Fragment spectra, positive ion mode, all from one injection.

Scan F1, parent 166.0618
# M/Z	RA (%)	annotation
41.0382	19	C3H5+
56.0502	26	C3H6N+
68.0490	41	C4H6N+ (C3H2N2O2 lost)
69.0711	15
79.0555	11
82.0533	64
83.0600	72	C4H7N2+ (C3HNO2 lost)
93.0449	76	C5H5N2+ (C2H3NO2 lost)
95.0469	17
95.0596	34	C5H7N2+ (C2HNO2 lost)
110.0700	100	C5H8N3+ (C2O2 lost)
111.0555	26	C5H7N2O+ (C2HNO lost)
120.0546	29	C6H6N3+ (CH2O2 lost)
120.0794	72
122.0687	10
133.9089	16
134.9872	15
150.0514	8
Result: Ion formula C7H8N3O2+; adduct and structure open. Class: Carboxylic acids and derivatives. (p = 1.00).

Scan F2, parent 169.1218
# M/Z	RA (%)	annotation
41.0392	38	C3H5+
51.9397	34
52.9482	40
55.0548	40	C4H7+
57.0328	25	C3H5O+
67.0543	36	C5H7+
68.0123	18
79.0531	26	C6H7+ (C4H10O2 lost)
81.0697	82	C6H9+ (C4H8O2 lost)
85.0258	23
90.9694	19
93.0689	28	C7H9+ (C3H8O2 lost)
96.9369	24
105.0701	21	C8H9+ (C2H8O2 lost)
109.1009	100	C8H13+ (C2H4O2 lost)
122.9476	26
126.9498	25
152.1045	20
Result: Ion formula C10H17O2+; adduct and structure open. (p = 1.00).

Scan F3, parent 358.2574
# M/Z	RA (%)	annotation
55.0554	26	C4H7+
60.0800	34	C3H10N+
81.0700	75	C6H9+
85.0281	99	C4H5O2+
86.0308	25
95.0869	29
109.0634	26
112.0792	36
123.0798	24	C8H11O+
135.8657	24
163.0895	33
179.1401	28
180.1344	29
193.0434	34
218.1212	21
237.9941	26
277.1708	34
358.2561	100	precursor
Result: Level 3: CAR 12:1;O | C19H35NO5 | [M+H]+.

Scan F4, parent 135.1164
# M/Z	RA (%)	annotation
41.0378	9	C3H5+ (C7H10 lost)
51.0219	12	C4H3+ (C6H12 lost)
59.0623	11
60.9872	24
62.9814	28
65.0378	8	C5H5+ (C5H10 lost)
67.0538	8	C5H7+ (C5H8 lost)
77.0385	51	C6H5+ (C4H10 lost)
79.0548	100	C6H7+ (C4H8 lost)
79.9185	10
81.0317	16
84.9276	13
91.0539	81	C7H7+ (C3H8 lost)
93.0710	54
105.0688	17	C8H9+ (C2H6 lost)
107.0590	22
108.0780	13
117.0539	15
Result: Ion formula C10H15+; adduct and structure open. (p = 0.99).

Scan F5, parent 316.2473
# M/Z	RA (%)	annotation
60.0819	8
71.0865	6	C5H11+
79.0529	7	C6H7+
81.0711	8
85.0285	100	C4H5O2+
127.1463	5
156.8853	5
157.1030	7
159.0897	5
189.1012	5
192.1003	7
217.1544	5
243.1084	7
257.1706	12
298.1219	6
299.0984	9
299.1354	5
316.2486	13	precursor
Result: Ion formula C17H34NO4+; adduct and structure open. Class: Fatty Acyls. (p = 0.97).

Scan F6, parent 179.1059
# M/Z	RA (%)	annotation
43.0190	33	C2H3O+
55.0184	25	C3H3O+
57.0698	48	C4H9+
81.0690	27	C6H9+ (C5H6O2 lost)
91.0540	100	C7H7+ (C4H8O2 lost)
92.0571	39
104.8993	46
105.0311	27
105.0686	28	C8H9+ (C3H6O2 lost)
118.0756	26
119.0849	23	C9H11+ (C2H4O2 lost)
123.0438	26	C7H7O2+ (C4H8 lost)
130.0671	19
137.0955	55	C9H13O+ (C2H2O lost)
146.9899	45
151.1079	29
160.9841	24
179.1044	34	precursor
Result: Ion formula C11H15O2+; adduct and structure open. (p = 0.95).
Possible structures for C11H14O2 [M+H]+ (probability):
  Benzyl butyrate, CCCC(=O)OCc1ccccc1 (9%)
  4-tert-Butylbenzoic acid, CC(C)(C)c1ccc(C(=O)O)cc1 (6%)
  none of these (85%)

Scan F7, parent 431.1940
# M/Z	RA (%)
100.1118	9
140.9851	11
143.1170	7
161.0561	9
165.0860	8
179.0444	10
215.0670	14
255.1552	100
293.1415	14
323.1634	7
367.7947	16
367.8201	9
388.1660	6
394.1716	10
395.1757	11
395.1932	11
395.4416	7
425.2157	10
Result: No confident match or formula.

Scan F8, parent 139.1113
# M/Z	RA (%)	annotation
43.0176	100	C2H3O+ (C7H12 lost)
43.0542	23	C3H7+ (C6H8O lost)
51.9404	15
54.9461	21
54.9855	14
55.0537	30	C4H7+ (C5H8O lost)
62.9525	16
62.9817	19
77.0373	18	C6H5+ (C3H10O lost)
79.0536	50	C6H7+ (C3H8O lost)
81.9375	11
83.9297	48
91.0552	19	C7H7+ (C2H8O lost)
96.0600	11
105.0679	13
109.0641	25	C7H9O+ (C2H6 lost)
121.0975	32
122.0210	20
Result: Ion formula C9H15O+; adduct and structure open. (p = 0.98).
Possible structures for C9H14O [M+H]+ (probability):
  Trans,cis-2,6-Nonadienal, CCC=CCCC=CC=O (46%)
  2,4-Nonadienal, CCCCC=CC=CC=O (7%)
  CC(=O)C1CC=C(C)CC1 (7%)
  none of these (40%)

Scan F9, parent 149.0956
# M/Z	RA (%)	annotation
41.0395	43	C3H5+
55.0179	42	C3H3O+ (C7H10 lost)
55.0552	30	C4H7+ (C6H6O lost)
56.9423	26
65.0386	93	C5H5+ (C5H8O lost)
67.0541	24	C5H7+ (C5H6O lost)
75.9249	22
77.0393	39	C6H5+ (C4H8O lost)
79.0545	100	C6H7+ (C4H6O lost)
81.0346	24	C5H5O+ (C5H8 lost)
81.0710	27
91.0549	52	C7H7+ (C3H6O lost)
93.0344	65	C6H5O+ (C4H8 lost)
93.0696	40	C7H9+ (C3H4O lost)
105.0703	31	C8H9+ (C2H4O lost)
121.0280	75
121.0726	27
121.0982	43
Result: Ion formula C10H13O+; adduct and structure open. (p = 0.96).

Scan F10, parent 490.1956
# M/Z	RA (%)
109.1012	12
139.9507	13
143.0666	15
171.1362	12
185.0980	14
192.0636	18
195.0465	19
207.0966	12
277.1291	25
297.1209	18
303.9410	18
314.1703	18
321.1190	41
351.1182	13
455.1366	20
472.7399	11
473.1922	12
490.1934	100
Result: Unknown.

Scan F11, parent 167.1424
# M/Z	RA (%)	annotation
43.0186	88	C2H3O+
55.0537	100	C4H7+
69.0708	96	C5H9+ (C6H10O lost)
79.0548	53	C6H7+ (C5H12O lost)
81.0703	68	C6H9+ (C5H10O lost)
83.9498	29
85.0635	55	C5H9O+ (C6H10 lost)
93.0343	51
93.0706	33	C7H9+ (C4H10O lost)
97.1024	26
97.9684	57
105.0674	42
111.0811	27	C7H11O+ (C4H8 lost)
116.9894	55
119.0844	31	C9H11+ (C2H8O lost)
121.1010	53	C9H13+ (C2H6O lost)
134.9090	32
149.0219	94
Result: Ion formula C11H19O+; adduct and structure open. (p = 0.95).
Possible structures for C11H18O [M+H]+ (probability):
  5-ethylnona-3,5-dien-2-one, CCCC=C(C=CC(C)=O)CC (15%)
  Nopol, CC1(C)C2CC=C(CCO)C1C2 (13%)
  undeca-4,6-dienal, CCCCC=CC=CCCC=O (7%)
  none of these (65%)

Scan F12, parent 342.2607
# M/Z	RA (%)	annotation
45.0342	100	C2H5O+
55.0543	17	C4H7+
57.0704	36	C4H9+
59.0485	7	C3H7O+
60.0811	5	C3H10N+
83.0852	14	C6H11+
85.0284	49	C4H5O2+
94.0300	5
98.9846	17
99.0445	17	C5H7O2+
125.0002	4
143.0108	9
181.1558	6
283.1884	6	C16H27O4+ (C3H9N lost)
342.2607	17	precursor
Result: Ion formula C19H36NO4+; adduct and structure open. Class: Fatty Acyls. (p = 1.00).

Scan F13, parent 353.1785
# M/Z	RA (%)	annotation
81.0693	33	C6H9+
97.0873	17
101.0564	18
107.0853	38	C8H11+
109.1003	30	C8H13+
123.1175	27	C9H15+
130.0603	17
145.1012	28	C11H13+
147.1153	22
149.1296	37
157.1017	15	C12H13+
161.1312	100	C12H17+
217.1537	17
255.2092	91	C19H27+ (H2O4S lost)
300.1979	17
335.0401	18
335.1802	17
353.1783	33	precursor
Result: Ion formula C19H29O4S+; adduct and structure open. (p = 0.99).

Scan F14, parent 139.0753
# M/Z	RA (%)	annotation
43.0185	49	C2H3O+ (C6H8O lost)
43.0537	8	C3H7+ (C5H4O2 lost)
45.0341	15	C2H5O+ (C6H6O lost)
55.0174	10	C3H3O+ (C5H8O lost)
58.0282	22
66.0408	11
66.9878	6
77.0388	100	C6H5+ (C2H6O2 lost)
79.0524	18
81.9358	16
82.9408	7
83.0490	8	C5H7O+ (C3H4O lost)
91.0546	31	C7H7+ (CH4O2 lost)
96.9369	6
97.0659	11	C6H9O+ (C2H2O lost)
98.9846	9
121.0607	8
124.0870	13
Result: Ion C8H11O2+, likely [M+H]+ of C8H10O2; structure open. (p = 0.90).

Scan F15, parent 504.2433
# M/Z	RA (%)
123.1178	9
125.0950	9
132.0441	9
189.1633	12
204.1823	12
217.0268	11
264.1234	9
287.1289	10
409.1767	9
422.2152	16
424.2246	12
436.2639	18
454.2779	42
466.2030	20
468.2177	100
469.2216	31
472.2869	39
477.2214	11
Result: No confident match or formula.

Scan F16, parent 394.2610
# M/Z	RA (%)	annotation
43.0175	33	C2H3O+
55.0179	68	C3H3O+
57.0343	32	C3H5O+
85.0276	90	C4H5O2+
93.0698	80	C7H9+
105.0684	58
109.0631	52
109.0998	38
123.0426	37
125.0590	37	C7H9O2+
131.0851	100	C10H11+
143.0824	50
145.0996	54
147.1141	32
153.0910	53	C9H13O2+
213.0907	46	C14H13O2+
252.1646	44
394.2590	92	precursor
Result: [M+H]+ of CAR 15:4;O, C22H35NO5 (rule-based lipid annotation).

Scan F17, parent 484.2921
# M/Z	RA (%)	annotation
57.0712	13
67.0537	13	C5H7+
100.1115	26
123.0381	8
141.0172	34	C6H5O4+
161.1281	20
183.0993	7
202.1649	9
216.1773	8
255.2095	99	C19H27+
256.2101	14
273.2207	100	C19H29O+
274.2271	21	C19H30O+•
289.2143	8	C19H29O2+
313.9500	6
360.9691	7
451.1440	9
453.0474	6
Result: Ion formula C25H42NO8+; adduct and structure open. (p = 0.97).

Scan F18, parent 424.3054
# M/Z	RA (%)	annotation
69.0697	8	C5H9+
74.0959	5
77.0583	9
95.0843	16	C7H11+
100.1107	9
133.0962	7
145.1017	6	C11H13+
197.0783	5
206.1302	10
239.1593	9
267.1140	8
278.2128	7	C17H28NO2+
281.1146	7
335.2330	14
353.2408	38
361.1620	5
371.2561	100	C24H35O3+ (2 H2O + NH3 lost)
393.2539	6
Result: Ion formula C24H42NO5+; adduct and structure open. Class: Steroids and steroid derivatives. (p = 0.99).
Possible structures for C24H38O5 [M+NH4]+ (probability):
  7-Ketodeoxycholic acid, CC(CCC(=O)O)C1CCC2C3C(=O)CC4CC(O)CCC4(C)C3CC(O)C12C (18%)
  3-alpha-7-beta-12-keto, CC(CCC(=O)O)C1CCC2C3C(O)CC4CC(O)CCC4(C)C3CC(=O)C12C (14%)
  3beta,7alpha,12alpha-Trihydroxychol-5-en-24-oic Acid, CC(CCC(=O)O)C1CCC2C3C(O)C=C4CC(O)CCC4(C)C3CC(O)C12C (7%)
  3-Dehydrocholic acid, CC(CCC(=O)O)C1CCC2C3C(O)CC4CC(=O)CCC4(C)C3CC(O)C12C (4%)
  none of these (57%)

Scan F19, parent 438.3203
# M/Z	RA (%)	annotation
60.0821	32
67.0547	18	C5H7+
85.0289	75	C4H5O2+
93.0704	16	C7H9+
95.0821	17
107.0858	15	C8H11+
173.1301	14
223.0955	14	C12H15O4+
241.1233	17
259.2024	13
259.8400	11
297.1189	12
306.2080	21	C18H28NO3+
379.1917	12
385.2364	16
406.2038	12
420.0954	22
438.3193	100	precursor
Result: [M+H]+ of CAR 18:3;O, C25H43NO5 (rule-based lipid annotation).

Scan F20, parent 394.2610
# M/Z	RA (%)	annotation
60.0814	24	C3H10N+
71.0491	23	C4H7O+
76.0755	26	C3H10NO+
79.0534	38	C6H7+
83.0475	33
85.0285	100	C4H5O2+
93.0707	49	C7H9+
95.0850	47	C7H11+
107.0821	37
109.1011	22	C8H13+
121.0992	24
123.1180	27
133.1017	52	C10H13+
157.1018	32	C12H13+
199.1442	22
245.1885	29	C17H25O+
304.2054	26	C22H26N+ (H10O5 lost)
331.2220	35
Result: [M+H]+ of CAR 15:4;O, C22H35NO5 (rule-based lipid annotation).

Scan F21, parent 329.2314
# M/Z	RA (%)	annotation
43.0550	9	C3H7+
55.0550	17	C4H7+
67.0549	18	C5H7+
79.0563	9
83.0495	13	C5H7O+
93.0695	10	C7H9+
95.0495	10	C6H7O+
95.0852	12	C7H11+
107.0871	12
109.0660	16
137.0597	20	C8H9O2+
155.0706	100	C8H11O3+
175.1460	15
176.9622	9
193.1589	13	C13H21O+
215.1800	14	C16H23+
251.2006	11	C16H27O2+ (C2H6O3 lost)
275.2010	10	C18H27O2+ (3 H2O lost)
Result: Ion formula C18H33O5+; adduct and structure open. (p = 0.93).

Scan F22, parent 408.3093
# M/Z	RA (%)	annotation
71.0457	14
74.0966	17
81.0685	14
97.1013	13	C7H13+
107.0839	13
135.1131	11
145.1015	11	C11H13+
153.0890	11
191.1391	21
227.1756	10
230.0480	11
319.2395	13	C24H31+ (H11NO4 lost)
337.2517	37	C24H33O+ (H9NO3 lost)
347.2570	11	C22H35O3+ (C2H7NO lost)
355.2630	100	C24H35O2+ (2 H2O + NH3 lost)
356.2645	18
373.2701	48
381.1753	11
Result: Ion C24H42NO4+, likely [M+NH4]+ of C24H38O4; structure open. Class: Steroids and steroid derivatives. (p = 0.93).
Possible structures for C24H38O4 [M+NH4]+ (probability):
  3a,7k-chenodeoxy-cholic-acid, CC(CCC(=O)O)C1CCC2C3C(=O)CC4CC(O)CCC4(C)C3CCC12C (30%)
  7alpha-hydroxy-3-oxo-5beta-cholan-24-oate, CC(CCC(=O)O)C1CCC2C3C(O)CC4CC(=O)CCC4(C)C3CCC12C (14%)
  Apocholic acid, CC(CCC(=O)O)C1CCC2=C3CCC4CC(O)CCC4(C)C3CC(O)C21C (5%)
  none of these (51%)

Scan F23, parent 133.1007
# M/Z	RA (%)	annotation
41.0397	9	C3H5+ (C7H8 lost)
56.9341	6
59.9303	37
71.9291	12
74.9252	5
77.0385	15	C6H5+ (C4H8 lost)
79.0535	38	C6H7+ (C4H6 lost)
88.9312	5
91.0064	5
91.0546	36	C7H7+ (C3H6 lost)
103.0557	19
105.0696	100	C8H9+ (C2H4 lost)
115.0554	6
116.0611	12
117.0687	20	C9H9+ (CH4 lost)
118.0781	4
131.0834	14
Result: Ion formula C10H13+; adduct and structure open. Class: Benzene and substituted derivatives. (p = 1.00).

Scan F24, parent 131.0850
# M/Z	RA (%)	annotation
41.0392	11	C3H5+ (C7H6 lost)
53.0387	7	C4H5+ (C6H6 lost)
56.9431	32
57.9350	35
61.9291	24
65.0384	13	C5H5+ (C5H6 lost)
67.9344	6
70.9587	7
72.9374	11
74.9336	16
79.0550	8	C6H7+ (C4H4 lost)
83.9308	7
91.0542	100	C7H7+ (C3H4 lost)
102.9445	7
103.0559	8
115.0532	33	C9H7+ (CH4 lost)
116.0624	27	C9H8+•
131.0843	8	precursor
Result: Ion formula C10H11+; adduct and structure open. (p = 1.00).

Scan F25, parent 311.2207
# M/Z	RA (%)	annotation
43.0189	27	C2H3O+
55.0540	30	C4H7+
57.0701	26	C4H9+
69.0710	32	C5H9+
79.0538	48	C6H7+
81.0703	21	C6H9+
91.0528	19
97.1007	19	C7H13+
105.0679	34
124.1160	22
125.0965	31	C8H13O+
143.0851	22	C11H11+
145.1013	26	C11H13+
165.1260	23	C11H17O+
177.1256	21
239.1759	32
257.1894	63	C18H25O+ (3 H2O lost)
275.2010	100	C18H27O2+ (2 H2O lost)
Result: Ion formula C18H31O4+; adduct and structure open. (p = 0.95).

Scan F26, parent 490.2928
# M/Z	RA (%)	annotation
47.0690	12
57.0336	8	C3H5O+
81.0674	7
86.0954	12	C5H12N+
104.1072	63	C5H14NO+
105.0696	6	C8H9+
184.0733	100	C5H15NO4P+
227.1297	6
279.2683	8	C19H35O+
303.1519	8
307.2229	13
316.1616	9
323.1754	12
409.7661	9
454.2993	8
472.3036	13
472.3384	6
490.2876	63	precursor
Result: [M+H]+ of LPC 16:3, C24H44NO7P (rule-based lipid annotation). The chain is known only by its carbons and double bonds.

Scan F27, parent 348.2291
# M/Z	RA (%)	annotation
79.0542	7	C6H7+
81.0692	11	C6H9+
82.0653	16	C5H8N+
91.0530	4	C7H7+
93.0682	4
121.1011	4	C9H13+
207.0680	7
221.0858	8
248.2368	8	C17H30N+ (H5O4P lost)
250.2516	100	C17H32N+ (H3PO4 lost)
305.1769	25
Result: Ion formula C17H35NO4P+; adduct and structure open. (p = 0.90).

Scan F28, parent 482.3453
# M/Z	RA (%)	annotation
60.0802	14	C3H10N+
74.0963	14	C4H12N+
85.0288	55	C4H5O2+
87.0433	7	C4H7O2+
100.1120	7	C6H14N+
110.0701	8
137.1326	10	C10H17+
149.0945	6
157.1005	6	C12H13+
165.0876	7
184.0736	7	C9H12O4+•
275.1987	6	C18H27O2+
275.2320	6
299.1953	6
321.2361	7
423.2739	22	C24H39O6+ (C3H9N lost)
429.2872	6
482.3457	100	precursor
Result: acylcarnitine; CAR 20:3;O2; C27H47NO6; [M+H]+.

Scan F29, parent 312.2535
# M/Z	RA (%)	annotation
45.0339	17	C2H5O+
57.0704	100	C4H9+
85.1012	18	C6H13+
89.0584	28
91.0546	25	C7H7+
106.0628	10
121.0635	52	C8H9O+
143.1080	11
148.1169	20
151.8616	12
157.1003	23	C12H13+
165.0891	20
183.0974	13
222.9478	25
237.9908	13
250.9353	12
266.1875	15	C16H26O3+•
294.1829	20
Result: Ion formula C18H34NO3+; adduct and structure open. (p = 0.98).

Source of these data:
Organism or sample type: Homo sapiens
MS platform: 6545 Q-TOF LC/MS
Title: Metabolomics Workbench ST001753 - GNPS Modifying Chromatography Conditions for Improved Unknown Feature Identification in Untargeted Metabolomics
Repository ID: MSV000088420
